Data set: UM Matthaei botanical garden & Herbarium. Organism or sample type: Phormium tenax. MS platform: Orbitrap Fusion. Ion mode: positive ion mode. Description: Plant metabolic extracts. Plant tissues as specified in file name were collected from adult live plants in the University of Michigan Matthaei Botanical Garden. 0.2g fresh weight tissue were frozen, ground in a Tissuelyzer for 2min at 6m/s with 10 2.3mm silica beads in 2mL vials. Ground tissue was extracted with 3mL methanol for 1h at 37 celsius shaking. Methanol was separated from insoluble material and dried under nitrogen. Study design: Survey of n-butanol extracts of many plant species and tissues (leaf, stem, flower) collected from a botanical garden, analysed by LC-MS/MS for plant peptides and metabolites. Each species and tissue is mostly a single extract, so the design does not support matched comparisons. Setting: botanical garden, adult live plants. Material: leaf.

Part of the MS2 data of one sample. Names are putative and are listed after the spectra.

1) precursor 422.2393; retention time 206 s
225.1485	100 = C13H21O3+
153.0911	72 = C9H13O2+
95.0496	29 = C6H7O+
207.1384	11 = C13H19O2+
149.0961	9 = C10H13O+
99.0445	8 = C5H7O2+
83.0495	7 = C5H7O+
55.0550	4 = C4H7+
209.1534	3
337.9358	3
85.0289	3
125.0962	3
189.1271	3
145.0495	2
337.9742	2
2) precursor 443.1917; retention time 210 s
263.1277	100 = C15H19O4+
425.1808	30 = C21H29O9+ (loss of H2O)
443.1905	14 = C21H31O10+ precursor
245.1178	8 = C15H17O3+
161.0597	8 = C10H9O2+
85.0291	2
237.1120	2
3) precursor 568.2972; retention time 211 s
209.1536	100 = C13H21O2+
227.1641	75 = C13H23O3+
191.1430	50 = C13H19O+
85.0289	32 = C4H5O2+
145.0495	29 = C6H9O4+
139.1118	27 = C9H15O+
133.1012	25 = C10H13+
153.0910	20 = C9H13O2+
173.1325	20 = C13H17+
127.0391	14 = C6H7O3+
205.0473	12
147.1168	9 = C11H15+
95.0496	7 = C6H7O+
109.1014	7 = C8H13+
165.1275	7 = C11H17O+
121.1014	6 = C9H13+
97.0288	5 = C5H5O2+
99.0444	5 = C5H7O2+
163.0603	5 = C6H11O5+
109.0654	5 = C7H9O+
123.0810	4 = C8H11O+
97.0651	4 = C6H9O+
493.1630	4
163.1482	4
206.0513	4
171.1018	3
308.1183	3
293.0995	2
4) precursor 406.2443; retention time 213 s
191.1431	100 = C13H19O+
173.1326	63 = C13H17+
133.1012	52 = C10H13+
175.1480	37 = C13H19+
163.1480	25 = C12H19+
121.1014	24 = C9H13+
107.0860	16 = C8H11+
215.0924	12 = C10H15O5+
145.0501	10 = C6H9O4+
135.0809	9 = C9H11O+
131.0860	9 = C10H11+
147.1174	9 = C11H15+
85.0291	8 = C4H5O2+
71.0499	7 = C4H7O+
119.0861	7 = C9H11+
105.0707	6 = C8H9+
127.0400	5 = C6H7O3+
93.0709	5 = C7H9+
135.1173	5 = C10H15+
123.0810	5 = C8H11O+
85.0657	4 = C5H9O+
233.1010	4
254.7829	3
296.2642	3
94.0789	3
102.0516	3
273.1047	3
75.9440	3
5) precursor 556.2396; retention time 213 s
137.0597	100 = C8H9O2+
189.0911	83 = C12H13O2+
341.1385	64
175.0755	54 = C11H11O2+
187.0751	43 = C12H11O2+
311.1271	41
323.1282	27
217.0861	19 = C13H13O3+
157.0648	16 = C11H9O+
291.1027	16 = C19H15O3+
153.0546	13 = C8H9O3+
207.1014	12 = C12H15O3+
337.9375	10
337.9013	9
205.0852	7 = C12H13O3+
279.1024	7 = C18H15O3+
271.0942	6
163.0753	6 = C10H11O2+
124.0346	6
446.0606	6
378.8434	6
130.1320	6
354.8777	6
60.9688	5

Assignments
1 (422.2393): C19H36NO9+; most likely C19H32O9 as [M+NH4]+. No structure assigned.
2 (443.1917): Best ion formula, uncertain: C21H31O10+.
3 (568.2972): C25H46NO13+; most likely C25H42O13 as [M+NH4]+. No structure assigned.
4 (406.2443): C19H36NO8+; most likely C19H32O8 as [M+NH4]+. No structure assigned. Likely class: Prenol lipids.
5 (556.2396): [M+NH4]+ of C26H34O12; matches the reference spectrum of COc1cc(C(O)C2COC(c3ccc(OC4OC(CO)C(O)C(O)C4O)c(OC)c3)C2CO)ccc1O. Regioisomers cannot be ruled out by MS2.
